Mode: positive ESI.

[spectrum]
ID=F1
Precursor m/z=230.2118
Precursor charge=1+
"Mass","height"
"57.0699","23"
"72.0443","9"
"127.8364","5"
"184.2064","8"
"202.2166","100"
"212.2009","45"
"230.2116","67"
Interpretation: Ion C13H28NO2+, likely [M+H]+ of C13H27NO2; structure open. (p = 0.96). Retention time: 856 s.
Fragment ions: 230.2116 C13H28NO2+ precursor; 212.2009 C13H26NO+ (loss of H2O); 202.2166 C12H28NO+ (loss of CO); 184.2064 C12H26N+ (loss of CH2O2); 72.0443 C3H6NO+ (loss of C10H22O); 57.0699 C4H9+ (loss of C9H19NO2)

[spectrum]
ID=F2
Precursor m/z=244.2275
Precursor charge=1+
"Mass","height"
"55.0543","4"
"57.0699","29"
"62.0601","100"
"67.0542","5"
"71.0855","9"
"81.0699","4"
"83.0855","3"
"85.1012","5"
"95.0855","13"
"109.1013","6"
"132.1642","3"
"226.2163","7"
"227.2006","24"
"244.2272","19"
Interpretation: N-lauroylethanolamine, C14H29NO2, [M+H]+, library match (level 2). SMILES CCCCCCCCCCCC(=O)NCCO Branching and double-bond position are not determined by this spectrum. Retention time: 862 s.
Fragment ions: 244.2272 C14H30NO2+ precursor; 227.2006 C14H27O2+ (loss of NH3); 226.2163 C14H28NO+ (loss of H2O); 109.1013 C8H13+ (loss of C6H17NO2); 95.0855 C7H11+ (loss of C7H19NO2); 81.0699 C6H9+ (loss of C8H21NO2); 71.0855 C5H11+ (loss of C9H19NO2); 67.0542 C5H7+ (loss of C9H23NO2); 62.0601 C2H8NO+ (loss of C12H22O); 57.0699 C4H9+ (loss of C10H21NO2); 55.0543 C4H7+ (loss of C10H23NO2)

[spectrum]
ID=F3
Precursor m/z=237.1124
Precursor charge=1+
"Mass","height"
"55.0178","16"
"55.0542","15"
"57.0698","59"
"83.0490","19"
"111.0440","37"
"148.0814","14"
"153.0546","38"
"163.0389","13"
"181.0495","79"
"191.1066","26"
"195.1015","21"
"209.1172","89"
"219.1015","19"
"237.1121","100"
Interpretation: Composition C13H17O4+; not identified further. (p = 0.99). Retention time: 868 s.
Fragment ions: 237.1121 C13H17O4+ precursor; 219.1015 C13H15O3+ (loss of H2O); 209.1172 C12H17O3+ (loss of CO); 195.1015 C11H15O3+ (loss of C2H2O); 191.1066 C12H15O2+ (loss of CH2O2); 181.0495 C9H9O4+ (loss of C4H8); 163.0389 C9H7O3+ (loss of C4H10O); 153.0546 C8H9O3+ (loss of C5H8O); 111.0440 C6H7O2+ (loss of C7H10O2); 83.0490 C5H7O+ (loss of C8H10O3); 57.0698 C4H9+ (loss of C9H8O4); 55.0542 C4H7+ (loss of C9H10O4); 55.0178 C3H3O+ (loss of C10H14O3)

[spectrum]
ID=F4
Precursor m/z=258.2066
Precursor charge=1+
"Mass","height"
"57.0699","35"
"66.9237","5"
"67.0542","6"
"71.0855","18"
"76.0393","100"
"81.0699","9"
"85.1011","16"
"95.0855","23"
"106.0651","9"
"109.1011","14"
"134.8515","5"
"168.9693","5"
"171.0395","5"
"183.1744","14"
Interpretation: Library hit: N-Lauroylglycine; C14H27NO3; [M+H]+; CCCCCCCCCCCC(=O)NCC(=O)O. Branching and double-bond position are not determined by this spectrum. Retention time: 872 s.
Fragment ions: 183.1744 C12H23O+ (loss of C2H5NO2); 109.1011 C8H13+ (loss of C6H15NO3); 95.0855 C7H11+ (loss of C7H17NO3); 85.1011 C6H13+ (loss of C8H15NO3); 81.0699 C6H9+ (loss of C8H19NO3); 76.0393 C2H6NO2+ (loss of C12H22O); 71.0855 C5H11+ (loss of C9H17NO3); 67.0542 C5H7+ (loss of C9H21NO3); 57.0699 C4H9+

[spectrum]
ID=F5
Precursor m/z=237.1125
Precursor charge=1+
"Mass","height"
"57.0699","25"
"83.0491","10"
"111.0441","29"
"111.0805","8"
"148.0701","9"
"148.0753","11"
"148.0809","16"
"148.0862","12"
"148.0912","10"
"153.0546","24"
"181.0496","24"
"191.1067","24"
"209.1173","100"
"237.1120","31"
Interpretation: Composition C13H17O4+; not identified further. (p = 0.99). Retention time: 874 s.
Fragment ions: 237.1120 C13H17O4+ precursor; 209.1173 C12H17O3+ (loss of CO); 191.1067 C12H15O2+ (loss of CH2O2); 181.0496 C9H9O4+ (loss of C4H8); 153.0546 C8H9O3+ (loss of C5H8O); 111.0805 C7H11O+ (loss of C6H6O3); 111.0441 C6H7O2+ (loss of C7H10O2); 83.0491 C5H7O+ (loss of C8H10O3); 57.0699 C4H9+ (loss of C9H8O4)

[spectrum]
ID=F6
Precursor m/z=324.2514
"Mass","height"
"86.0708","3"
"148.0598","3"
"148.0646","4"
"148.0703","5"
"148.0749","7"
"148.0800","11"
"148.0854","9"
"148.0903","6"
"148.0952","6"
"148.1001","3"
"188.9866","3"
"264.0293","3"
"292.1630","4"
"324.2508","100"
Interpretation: Unknown. Retention time: 877 s.

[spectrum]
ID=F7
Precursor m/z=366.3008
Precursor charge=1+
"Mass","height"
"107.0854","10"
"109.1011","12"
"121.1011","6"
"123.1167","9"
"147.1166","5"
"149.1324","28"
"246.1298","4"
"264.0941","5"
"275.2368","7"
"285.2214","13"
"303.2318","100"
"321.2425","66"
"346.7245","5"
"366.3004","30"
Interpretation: Composition C22H40NO3+; not identified further. (p = 1.00). Retention time: 884 s.
Fragment ions: 366.3004 C22H40NO3+ precursor; 321.2425 C20H33O3+ (loss of C2H7N); 303.2318 C20H31O2+ (loss of C2H9NO); 285.2214 C20H29O+ (loss of C2H11NO2); 275.2368 C19H31O+ (loss of C3H9NO2); 149.1324 C11H17+; 147.1166 C11H15+; 123.1167 C9H15+; 121.1011 C9H13+; 109.1011 C8H13+; 107.0854 C8H11+

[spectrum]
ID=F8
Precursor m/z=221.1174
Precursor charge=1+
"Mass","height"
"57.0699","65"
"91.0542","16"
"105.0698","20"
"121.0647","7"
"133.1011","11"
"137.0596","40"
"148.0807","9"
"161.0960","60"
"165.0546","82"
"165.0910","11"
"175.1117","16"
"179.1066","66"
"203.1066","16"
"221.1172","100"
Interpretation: Composition C13H17O3+; not identified further. (p = 1.00). Retention time: 888 s.
Fragment ions: 221.1172 C13H17O3+ precursor; 203.1066 C13H15O2+ (loss of H2O); 179.1066 C11H15O2+ (loss of C2H2O); 175.1117 C12H15O+ (loss of CH2O2); 165.0910 C10H13O2+ (loss of C3H4O); 165.0546 C9H9O3+ (loss of C4H8); 161.0960 C11H13O+ (loss of C2H4O2); 137.0596 C8H9O2+ (loss of C5H8O); 133.1011 C10H13+ (loss of C3H4O3); 121.0647 C8H9O+ (loss of C5H8O2); 105.0698 C8H9+ (loss of C5H8O3); 91.0542 C7H7+ (loss of C6H10O3); 57.0699 C4H9+ (loss of C9H8O3)

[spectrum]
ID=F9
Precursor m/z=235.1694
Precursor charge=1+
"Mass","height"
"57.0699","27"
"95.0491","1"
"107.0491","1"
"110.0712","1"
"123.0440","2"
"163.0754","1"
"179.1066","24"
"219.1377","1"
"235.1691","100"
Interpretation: Composition C15H23O2+; not identified further. (p = 1.00). Retention time: 891 s.
Fragment ions: 235.1691 C15H23O2+ precursor; 179.1066 C11H15O2+ (loss of C4H8); 123.0440 C7H7O2+ (loss of C8H16); 57.0699 C4H9+ (loss of C11H14O2)

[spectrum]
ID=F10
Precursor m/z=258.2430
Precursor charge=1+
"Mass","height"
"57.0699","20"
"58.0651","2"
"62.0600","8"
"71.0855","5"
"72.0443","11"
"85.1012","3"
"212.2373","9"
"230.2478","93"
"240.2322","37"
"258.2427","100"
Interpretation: Ion C15H32NO2+, likely [M+H]+ of C15H31NO2; structure open. (p = 0.93). Retention time: 892 s.
Chance of each structure for C15H31NO2 [M+H]+: 20% CCCCCCCCCCCCN(C=O)CCO (in silico); 80% other
Fragment ions: 258.2427 C15H32NO2+ precursor; 240.2322 C15H30NO+ (loss of H2O); 230.2478 C14H32NO+ (loss of CO); 212.2373 C14H30N+ (loss of CH2O2); 72.0443 C3H6NO+ (loss of C12H26O); 71.0855 C5H11+ (loss of C10H21NO2); 62.0600 C2H8NO+ (loss of C13H24O); 57.0699 C4H9+

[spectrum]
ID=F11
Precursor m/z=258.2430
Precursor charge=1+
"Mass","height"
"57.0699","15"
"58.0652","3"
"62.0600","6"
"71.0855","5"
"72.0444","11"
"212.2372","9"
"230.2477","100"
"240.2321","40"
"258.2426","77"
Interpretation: Ion C15H32NO2+, likely [M+H]+ of C15H31NO2; structure open. (p = 0.93). Retention time: 897 s.
Chance of each structure for C15H31NO2 [M+H]+: 20% CCCCCCCCCCCCN(C=O)CCO (in silico); 80% other
Fragment ions: 258.2426 C15H32NO2+ precursor; 240.2321 C15H30NO+ (loss of H2O); 230.2477 C14H32NO+ (loss of CO); 212.2372 C14H30N+ (loss of CH2O2); 72.0444 C3H6NO+ (loss of C12H26O); 71.0855 C5H11+ (loss of C10H21NO2); 62.0600 C2H8NO+ (loss of C13H24O); 57.0699 C4H9+

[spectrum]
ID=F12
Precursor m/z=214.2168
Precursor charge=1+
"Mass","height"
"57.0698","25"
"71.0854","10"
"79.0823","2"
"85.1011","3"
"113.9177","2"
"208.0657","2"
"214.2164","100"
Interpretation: Composition C13H28NO+; not identified further. (p = 1.00). Retention time: 903 s.
Fragment ions: 214.2164 C13H28NO+ precursor; 85.1011 C6H13+ (loss of C7H15NO); 71.0854 C5H11+ (loss of C8H17NO); 57.0698 C4H9+ (loss of C9H19NO)

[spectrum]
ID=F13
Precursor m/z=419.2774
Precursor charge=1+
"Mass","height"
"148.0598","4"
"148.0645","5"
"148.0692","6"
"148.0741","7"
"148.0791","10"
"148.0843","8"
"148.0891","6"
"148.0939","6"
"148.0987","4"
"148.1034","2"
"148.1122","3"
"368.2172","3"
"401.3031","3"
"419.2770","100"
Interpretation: Unknown. Retention time: 914 s.

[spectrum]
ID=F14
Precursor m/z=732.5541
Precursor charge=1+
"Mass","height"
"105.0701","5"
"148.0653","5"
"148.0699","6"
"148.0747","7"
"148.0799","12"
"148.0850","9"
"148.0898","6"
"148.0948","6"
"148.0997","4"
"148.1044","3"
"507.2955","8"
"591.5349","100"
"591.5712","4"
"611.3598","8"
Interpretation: PE 35:1, C40H78NO8P, [M+H]+; phosphatidylethanolamine by its class-specific fragments. Retention time: 915 s.
Fragment ions: 591.5349 C38H71O4+ (loss of C2H8NO4P); 105.0701 C8H9+

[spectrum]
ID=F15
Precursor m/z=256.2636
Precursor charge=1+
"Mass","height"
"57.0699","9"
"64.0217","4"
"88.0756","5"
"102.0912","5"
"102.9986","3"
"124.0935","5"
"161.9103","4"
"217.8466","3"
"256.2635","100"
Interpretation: Ion C16H34NO+, likely [M+H]+ of C16H33NO; structure open. (p = 0.92). Retention time: 937 s.
Chance of each structure for C16H33NO [M+H]+: 49% 4-Dodecylmorpholine, CCCCCCCCCCCCN1CCOCC1; 51% other
Fragment ions: 256.2635 C16H34NO+ precursor; 102.0912 C5H12NO+ (loss of C11H22); 88.0756 C4H10NO+ (loss of C12H24); 57.0699 C4H9+ (loss of C12H25NO)

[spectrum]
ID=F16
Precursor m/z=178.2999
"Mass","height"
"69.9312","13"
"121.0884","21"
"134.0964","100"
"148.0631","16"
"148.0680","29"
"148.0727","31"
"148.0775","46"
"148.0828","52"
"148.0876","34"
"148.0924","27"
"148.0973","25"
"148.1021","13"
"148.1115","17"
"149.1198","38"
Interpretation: Not annotated. Retention time: 955 s.

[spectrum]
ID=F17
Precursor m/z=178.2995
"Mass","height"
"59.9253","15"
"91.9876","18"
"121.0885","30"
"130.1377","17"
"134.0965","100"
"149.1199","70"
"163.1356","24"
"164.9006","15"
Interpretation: No confident match or formula. Retention time: 970 s.

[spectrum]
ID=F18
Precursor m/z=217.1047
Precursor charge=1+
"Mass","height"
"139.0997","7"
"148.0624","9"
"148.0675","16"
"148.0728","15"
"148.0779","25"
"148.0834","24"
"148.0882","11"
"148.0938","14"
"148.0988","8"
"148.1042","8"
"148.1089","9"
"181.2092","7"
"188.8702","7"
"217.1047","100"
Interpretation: Unassigned. Retention time: 970 s.

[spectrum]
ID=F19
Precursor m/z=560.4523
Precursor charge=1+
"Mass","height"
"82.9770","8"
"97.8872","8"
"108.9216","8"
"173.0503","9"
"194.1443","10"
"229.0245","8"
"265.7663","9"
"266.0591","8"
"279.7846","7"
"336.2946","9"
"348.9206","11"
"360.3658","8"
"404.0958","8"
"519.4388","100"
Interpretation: Unknown. Retention time: 971 s.

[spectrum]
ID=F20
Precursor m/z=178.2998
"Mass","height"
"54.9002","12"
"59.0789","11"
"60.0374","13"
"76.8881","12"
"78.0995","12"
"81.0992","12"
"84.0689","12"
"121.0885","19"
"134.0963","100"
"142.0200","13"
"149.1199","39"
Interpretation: Not annotated. Retention time: 976 s.

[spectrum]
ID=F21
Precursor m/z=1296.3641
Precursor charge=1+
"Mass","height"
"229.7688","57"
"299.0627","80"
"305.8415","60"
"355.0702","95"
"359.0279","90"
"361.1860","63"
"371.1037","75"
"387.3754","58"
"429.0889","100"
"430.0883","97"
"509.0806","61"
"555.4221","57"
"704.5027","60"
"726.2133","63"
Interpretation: Unknown. Retention time: 977 s.

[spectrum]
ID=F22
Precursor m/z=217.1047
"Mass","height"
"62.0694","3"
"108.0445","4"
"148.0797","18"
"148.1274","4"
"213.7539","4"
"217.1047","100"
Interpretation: Unassigned. Retention time: 982 s.

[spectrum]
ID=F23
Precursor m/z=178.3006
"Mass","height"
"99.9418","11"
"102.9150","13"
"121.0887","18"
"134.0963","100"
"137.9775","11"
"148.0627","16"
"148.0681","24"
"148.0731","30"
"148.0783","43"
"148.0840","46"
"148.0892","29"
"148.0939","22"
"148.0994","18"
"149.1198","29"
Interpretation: Unassigned. Retention time: 990 s.

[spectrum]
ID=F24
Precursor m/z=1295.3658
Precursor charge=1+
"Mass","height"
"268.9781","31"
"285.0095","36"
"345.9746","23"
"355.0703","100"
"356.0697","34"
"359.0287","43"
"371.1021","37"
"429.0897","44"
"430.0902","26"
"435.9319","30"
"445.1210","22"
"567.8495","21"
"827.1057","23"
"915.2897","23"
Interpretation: Unknown. Retention time: 993 s.

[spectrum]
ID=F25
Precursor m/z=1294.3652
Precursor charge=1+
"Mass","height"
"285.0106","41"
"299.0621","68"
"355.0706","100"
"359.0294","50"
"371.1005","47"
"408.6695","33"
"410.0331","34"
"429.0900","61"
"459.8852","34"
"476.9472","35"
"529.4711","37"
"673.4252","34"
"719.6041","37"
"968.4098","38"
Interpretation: No annotation. Retention time: 994 s.

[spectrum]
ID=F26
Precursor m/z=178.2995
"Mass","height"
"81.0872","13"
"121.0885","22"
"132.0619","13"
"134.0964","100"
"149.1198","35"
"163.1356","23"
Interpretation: Unassigned. Retention time: 995 s.

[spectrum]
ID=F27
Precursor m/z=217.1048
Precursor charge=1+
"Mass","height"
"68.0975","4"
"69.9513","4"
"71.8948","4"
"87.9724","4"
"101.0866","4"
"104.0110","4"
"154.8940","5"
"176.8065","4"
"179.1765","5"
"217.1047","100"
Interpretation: Not annotated. Retention time: 999 s.

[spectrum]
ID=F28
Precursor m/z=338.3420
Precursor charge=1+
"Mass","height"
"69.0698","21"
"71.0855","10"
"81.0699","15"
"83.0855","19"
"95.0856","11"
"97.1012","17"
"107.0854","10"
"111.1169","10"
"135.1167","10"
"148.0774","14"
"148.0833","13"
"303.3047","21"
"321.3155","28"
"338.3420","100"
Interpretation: [M+H]+ of FA 22:1 amide, C22H43NO. (p = 0.90). Retention time: 1001 s.
Fragment ions: 338.3420 C22H44NO+ precursor; 321.3155 C22H41O+ (loss of NH3); 303.3047 C22H39+ (loss of H2O + NH3); 135.1167 C10H15+; 111.1169 C8H15+; 107.0854 C8H11+; 97.1012 C7H13+; 95.0856 C7H11+; 83.0855 C6H11+; 81.0699 C6H9+; 71.0855 C5H11+; 69.0698 C5H9+

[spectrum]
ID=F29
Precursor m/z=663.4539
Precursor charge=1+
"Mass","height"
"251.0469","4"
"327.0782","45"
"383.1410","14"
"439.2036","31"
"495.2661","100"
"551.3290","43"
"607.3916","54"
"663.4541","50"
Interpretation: Tris(2,4-di-tert-butylphenyl)phosphate, C42H63O4P, [M+H]+, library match (level 2). SMILES CC(C)(C)c1ccc(OP(=O)(Oc2ccc(C(C)(C)C)cc2C(C)(C)C)Oc2ccc(C(C)(C)C)cc2C(C)(C)C)c(C(C)(C)C)c1. Retention time: 1001 s.
Fragment ions: 663.4541 C42H64O4P+ precursor; 607.3916 C38H56O4P+ (loss of C4H8); 551.3290 C34H48O4P+ (loss of C8H16); 495.2661 C30H40O4P+ (loss of C12H24); 439.2036 C26H32O4P+; 383.1410 C22H24O4P+

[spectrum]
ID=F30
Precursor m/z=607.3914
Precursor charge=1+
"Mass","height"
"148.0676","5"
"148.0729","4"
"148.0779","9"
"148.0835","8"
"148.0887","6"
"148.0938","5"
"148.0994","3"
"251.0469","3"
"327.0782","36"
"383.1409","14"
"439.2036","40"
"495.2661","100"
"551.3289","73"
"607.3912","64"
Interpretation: Ion C38H56O4P+, likely [M+H]+ of C38H55O4P; structure open. Class: Organic phosphoric acids and derivatives. (p = 0.94). Retention time: 1004 s.
Chance of each structure for C38H55O4P [M+H]+: 15% CC(C)(C)c1ccc(OP(=O)(Oc2ccc(C(C)(C)C)cc2C(C)(C)C)Oc2ccc(C(C)(C)C)cc2C(C)(C)C)cc1 (in silico); 14% (2-tert-butylphenyl) bis(2,4-ditert-butylphenyl) phosphate, CC(C)(C)c1ccc(OP(=O)(Oc2ccccc2C(C)(C)C)Oc2ccc(C(C)(C)C)cc2C(C)(C)C)c(C(C)(C)C)c1; 71% other
Fragment ions: 607.3912 C38H56O4P+ precursor; 551.3289 C34H48O4P+ (loss of C4H8); 495.2661 C30H40O4P+ (loss of C8H16); 439.2036 C26H32O4P+ (loss of C12H24); 383.1409 C22H24O4P+; 327.0782 C18H16O4P+

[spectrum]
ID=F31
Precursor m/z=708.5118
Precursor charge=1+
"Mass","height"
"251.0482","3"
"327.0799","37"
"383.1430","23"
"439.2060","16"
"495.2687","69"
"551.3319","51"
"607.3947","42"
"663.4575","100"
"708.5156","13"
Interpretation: Unknown. Retention time: 1005 s.

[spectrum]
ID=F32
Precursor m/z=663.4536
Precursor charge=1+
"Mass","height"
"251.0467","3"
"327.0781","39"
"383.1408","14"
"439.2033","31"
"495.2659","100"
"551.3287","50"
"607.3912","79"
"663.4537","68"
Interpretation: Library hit: Tris(2,4-di-tert-butylphenyl)phosphate; C42H63O4P; [M+H]+; CC(C)(C)c1ccc(OP(=O)(Oc2ccc(C(C)(C)C)cc2C(C)(C)C)Oc2ccc(C(C)(C)C)cc2C(C)(C)C)c(C(C)(C)C)c1. Retention time: 1010 s.
Fragment ions: 663.4537 C42H64O4P+ precursor; 607.3912 C38H56O4P+ (loss of C4H8); 551.3287 C34H48O4P+ (loss of C8H16); 495.2659 C30H40O4P+ (loss of C12H24); 439.2033 C26H32O4P+; 383.1408 C22H24O4P+

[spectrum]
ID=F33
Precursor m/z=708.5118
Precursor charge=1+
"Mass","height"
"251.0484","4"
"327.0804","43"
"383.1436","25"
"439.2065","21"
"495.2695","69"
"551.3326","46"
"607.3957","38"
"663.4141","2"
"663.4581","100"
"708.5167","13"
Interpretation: Unassigned. Retention time: 1010 s.

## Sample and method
Species: Escherichia coli
Acquired on: Orbitrap Fusion Lumos
Preparation in this study: Culture extracted with methanol-water (4:1); reverse phase C18 LC-MS/MS, positive electrospray, Orbitrap Fusion Lumos.
Bile acid set: conjugated (TG)
Extract: methanol-water (4:1)
Material: bacterial culture
Genotype: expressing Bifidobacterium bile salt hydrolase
Treatment: taurocholic acid and glycocholic acid
Method: C18 reverse phase, positive ESI, Orbitrap Fusion Lumos
Strain: BL21(DE3)
Title: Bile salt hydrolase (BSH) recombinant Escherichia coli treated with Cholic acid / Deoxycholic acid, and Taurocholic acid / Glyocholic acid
